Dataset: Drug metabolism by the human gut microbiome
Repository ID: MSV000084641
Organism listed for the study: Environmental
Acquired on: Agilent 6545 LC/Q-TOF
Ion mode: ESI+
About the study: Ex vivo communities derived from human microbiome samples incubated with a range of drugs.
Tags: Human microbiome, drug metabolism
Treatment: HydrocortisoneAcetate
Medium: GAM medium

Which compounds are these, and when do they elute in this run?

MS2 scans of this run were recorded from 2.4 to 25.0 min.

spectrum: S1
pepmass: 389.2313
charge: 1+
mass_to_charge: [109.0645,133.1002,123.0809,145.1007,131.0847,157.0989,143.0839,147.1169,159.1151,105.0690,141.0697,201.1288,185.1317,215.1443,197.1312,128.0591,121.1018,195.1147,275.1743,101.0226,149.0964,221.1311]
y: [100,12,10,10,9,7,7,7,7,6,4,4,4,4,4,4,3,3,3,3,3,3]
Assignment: Ion C23H33O5+, likely [M+H]+ of C23H32O5; structure open. Class: Steroids and steroid derivatives. Estimated probability 0.93. RT 13.97 min.
Possible structures for C23H32O5 [M+H]+ (probability): CC(=O)OCC(=O)C1(O)CCC2C3CCC4=CC(=O)CCC4(C)C3CCC21C: 0.08; CC12CCC(=O)C=C1CCC1C2CCC2(C)C1CCC21OCOC12COCO2: 0.04; Cortexolone 17-acetate, CC(=O)OC1(C(=O)CO)CCC2C3CCC4=CC(=O)CCC4(C)C3CCC21C: 0.04; other: 0.84
Assigned peaks: 105.0690 C8H9+; 109.0645 C7H9O+; 123.0809 C8H11O+; 131.0847 C10H11+; 133.1002 C10H13+; 141.0697 C11H9+; 143.0839 C11H11+; 145.1007 C11H13+; 147.1169 C11H15+; 159.1151 C12H15+

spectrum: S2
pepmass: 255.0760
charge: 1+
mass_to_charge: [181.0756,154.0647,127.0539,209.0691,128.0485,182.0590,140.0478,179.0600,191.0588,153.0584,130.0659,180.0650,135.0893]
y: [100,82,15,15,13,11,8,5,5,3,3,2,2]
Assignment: Level 3: related to the [M+H]+ ion of methyl 1-oxo-4-(1H-pyrrol-2-yl)-2H-isoquinoline-3-carboxylate, COC(=O)c1[nH]c(=O)c2ccccc2c1-c1ccc[nH]1, with -CH2 (-14.0157 Da). Ion C14H11N2O3+, neutral C14H10N2O3. The scaffold is a hypothesis. RT 11.77 min.
Assigned peaks: 127.0539 C10H7+ loss of C4H4N2O3; 128.0485 C9H6N+ loss of C5H5NO3; 140.0478 C10H6N+ loss of C4H5NO3; 154.0647 C11H8N+ loss of C3H3NO3; 179.0600 C12H7N2+ loss of C2H4O3; 181.0756 C12H9N2+ loss of C2H2O3; 191.0588 C13H7N2+ loss of CH2O2 + H2O; 209.0691 C13H9N2O+ loss of CH2O2

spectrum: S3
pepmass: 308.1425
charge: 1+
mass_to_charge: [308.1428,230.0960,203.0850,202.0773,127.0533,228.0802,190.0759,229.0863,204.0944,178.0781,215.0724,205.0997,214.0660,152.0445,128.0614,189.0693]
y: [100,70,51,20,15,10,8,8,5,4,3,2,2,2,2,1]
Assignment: Ion C23H18N+, likely [M+H]+ of C23H17N; structure open. Class: Pyridines and derivatives. Estimated probability 0.99. RT 20.57 min.
Assigned peaks: 127.0533 C10H7+ loss of C13H11N; 203.0850 C16H11+ loss of C7H7N; 228.0802 C17H10N+ loss of C6H8; 230.0960 C17H12N+ loss of C6H6; 308.1428 precursor

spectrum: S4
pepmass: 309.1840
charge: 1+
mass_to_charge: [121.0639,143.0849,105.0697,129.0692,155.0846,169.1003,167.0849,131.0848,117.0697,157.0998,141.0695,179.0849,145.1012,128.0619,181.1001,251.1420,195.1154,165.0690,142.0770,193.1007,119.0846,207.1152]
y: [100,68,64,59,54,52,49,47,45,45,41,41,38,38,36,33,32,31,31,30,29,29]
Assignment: The ion is C21H25O2+. Estimated probability 0.99. RT 12.20 min.
Assigned peaks: 105.0697 C8H9+; 117.0697 C9H9+ loss of C12H16O2; 119.0846 C9H11+ loss of C12H14O2; 121.0639 C8H9O+ loss of C13H16O; 129.0692 C10H9+ loss of C11H16O2; 131.0848 C10H11+ loss of C11H14O2; 141.0695 C11H9+ loss of C10H16O2; 143.0849 C11H11+ loss of C10H14O2; 145.1012 C11H13+ loss of C10H12O2; 155.0846 C12H11+ loss of C9H14O2; 157.0998 C12H13+ loss of C9H12O2; 165.0690 C13H9+ loss of C8H16O2; 167.0849 C13H11+ loss of C8H14O2; 169.1003 C13H13+ loss of C8H12O2; 179.0849 C14H11+ loss of C7H14O2; 181.1001 C14H13+ loss of C7H12O2; 193.1007 C15H13+ loss of C6H12O2; 195.1154 C15H15+ loss of C6H10O2; 207.1152 C16H15+ loss of C5H10O2; 251.1420 C18H19O+ loss of C3H6O

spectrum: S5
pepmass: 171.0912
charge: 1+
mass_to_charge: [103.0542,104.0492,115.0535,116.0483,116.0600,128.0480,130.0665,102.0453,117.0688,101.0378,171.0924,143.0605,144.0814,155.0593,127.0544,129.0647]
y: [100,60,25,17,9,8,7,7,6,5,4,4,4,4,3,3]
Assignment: Tentative composition C11H11N2+. Estimated probability 0.51. RT 11.91 min.
Assigned peaks: 101.0378 C8H5+ loss of C3H6N2; 103.0542 C8H7+ loss of C3H4N2; 104.0492 C7H6N+ loss of C4H5N; 115.0535 C9H7+ loss of C2H4N2; 116.0483 C8H6N+ loss of C3H5N; 117.0688 C9H9+ loss of C2H2N2; 128.0480 C9H6N+ loss of C2H5N; 143.0605 C9H7N2+ loss of C2H4; 144.0814 C10H10N+ loss of HCN; 155.0593 C10H7N2+ loss of CH4; 171.0924 precursor

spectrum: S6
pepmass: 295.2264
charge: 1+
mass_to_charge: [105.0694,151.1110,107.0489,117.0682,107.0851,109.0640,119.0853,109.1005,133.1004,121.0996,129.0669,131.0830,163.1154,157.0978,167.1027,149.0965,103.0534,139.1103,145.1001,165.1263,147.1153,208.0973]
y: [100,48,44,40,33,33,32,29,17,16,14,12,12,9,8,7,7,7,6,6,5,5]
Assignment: Ion C18H31O3+, likely [M+H]+ of C18H30O3; structure open. Estimated probability 0.96. RT 17.32 min.
Assigned peaks: 103.0534 C8H7+ loss of C10H24O3; 105.0694 C8H9+ loss of C10H22O3; 107.0489 C7H7O+ loss of C11H24O2; 107.0851 C8H11+ loss of C10H20O3; 109.0640 C7H9O+ loss of C11H22O2; 109.1005 C8H13+ loss of C10H18O3; 117.0682 C9H9+ loss of C9H22O3; 119.0853 C9H11+ loss of C9H20O3; 121.0996 C9H13+ loss of C9H18O3; 133.1004 C10H13+ loss of C8H18O3; 139.1103 C9H15O+ loss of C9H16O2; 145.1001 C11H13+ loss of C7H18O3; 147.1153 C11H15+ loss of C7H16O3; 149.0965 C10H13O+ loss of C8H18O2; 151.1110 C10H15O+ loss of C8H16O2; 165.1263 C11H17O+ loss of C7H14O2

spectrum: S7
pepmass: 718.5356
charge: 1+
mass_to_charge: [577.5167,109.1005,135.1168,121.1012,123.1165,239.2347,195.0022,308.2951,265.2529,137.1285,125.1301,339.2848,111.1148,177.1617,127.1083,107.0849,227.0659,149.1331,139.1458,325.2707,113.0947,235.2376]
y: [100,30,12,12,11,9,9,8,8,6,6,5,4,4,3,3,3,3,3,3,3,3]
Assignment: Lipid: PE 34:1 (C39H76NO8P, [M+H]+). RT 15.22 min.
Assigned peaks: 109.1005 C8H13+; 121.1012 C9H13+; 123.1165 C9H15+; 135.1168 C10H15+; 239.2347 C16H31O+; 265.2529 C18H33O+; 308.2951 C20H38NO+; 577.5167 C37H69O4+ loss of C2H8NO4P

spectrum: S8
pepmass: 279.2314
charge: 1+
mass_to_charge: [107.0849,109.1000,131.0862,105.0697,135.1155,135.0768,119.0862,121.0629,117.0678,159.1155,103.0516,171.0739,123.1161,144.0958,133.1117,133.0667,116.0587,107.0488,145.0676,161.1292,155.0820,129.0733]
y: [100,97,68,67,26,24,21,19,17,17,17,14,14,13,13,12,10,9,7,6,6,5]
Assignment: The ion is C18H31O2+. Estimated probability 1.00. RT 16.84 min.
Assigned peaks: 105.0697 C8H9+ loss of C10H22O2; 107.0488 C7H7O+ loss of C11H24O; 107.0849 C8H11+ loss of C10H20O2; 109.1000 C8H13+ loss of C10H18O2; 119.0862 C9H11+ loss of C9H20O2; 121.0629 C8H9O+ loss of C10H22O; 123.1161 C9H15+ loss of C9H16O2; 131.0862 C10H11+ loss of C8H20O2; 135.1155 C10H15+ loss of C8H16O2

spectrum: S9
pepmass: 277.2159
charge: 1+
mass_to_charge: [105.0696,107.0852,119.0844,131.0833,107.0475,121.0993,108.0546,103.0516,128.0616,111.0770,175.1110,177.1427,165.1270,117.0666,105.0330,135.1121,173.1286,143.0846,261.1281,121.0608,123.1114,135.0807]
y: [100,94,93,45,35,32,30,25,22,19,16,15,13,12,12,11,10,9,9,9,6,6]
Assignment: The ion is C18H29O2+. Class: Prenol lipids. Estimated probability 1.00. RT 17.17 min.
Assigned peaks: 105.0330 C7H5O+ loss of C11H24O; 105.0696 C8H9+ loss of C10H20O2; 107.0475 C7H7O+ loss of C11H22O; 107.0852 C8H11+ loss of C10H18O2; 119.0844 C9H11+ loss of C9H18O2; 121.0993 C9H13+ loss of C9H16O2; 135.0807 C9H11O+ loss of C9H18O; 143.0846 C11H11+ loss of C7H18O2; 165.1270 C11H17O+ loss of C7H12O; 175.1110 C12H15O+ loss of C6H14O

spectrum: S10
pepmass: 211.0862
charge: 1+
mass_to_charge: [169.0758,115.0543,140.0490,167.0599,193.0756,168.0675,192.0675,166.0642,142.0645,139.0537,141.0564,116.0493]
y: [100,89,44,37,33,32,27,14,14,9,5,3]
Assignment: Ion C13H11N2O+, likely [M+H]+ of C13H10N2O; structure open. Estimated probability 0.89. RT 12.77 min.
Assigned peaks: 115.0543 C9H7+ loss of C4H4N2O; 139.0537 C11H7+ loss of C2H4N2O; 140.0490 C10H6N+ loss of C3H5NO; 142.0645 C10H8N+ loss of C3H3NO; 166.0642 C12H8N+ loss of CH3NO; 167.0599 C11H7N2+ loss of C2H4O; 169.0758 C11H9N2+ loss of C2H2O; 193.0756 C13H9N2+ loss of H2O

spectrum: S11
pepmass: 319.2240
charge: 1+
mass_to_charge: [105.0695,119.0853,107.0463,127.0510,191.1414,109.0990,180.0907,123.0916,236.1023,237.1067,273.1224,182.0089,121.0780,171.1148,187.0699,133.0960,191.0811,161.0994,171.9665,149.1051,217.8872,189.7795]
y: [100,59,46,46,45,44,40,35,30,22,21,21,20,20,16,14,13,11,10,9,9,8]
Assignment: The ion is C18H32NaO3+. This ion alone may not settle the call. Estimated probability 0.91. RT 16.76 min.
Assigned peaks: 105.0695 C8H9+; 107.0463 C5H8NaO+; 119.0853 C9H11+
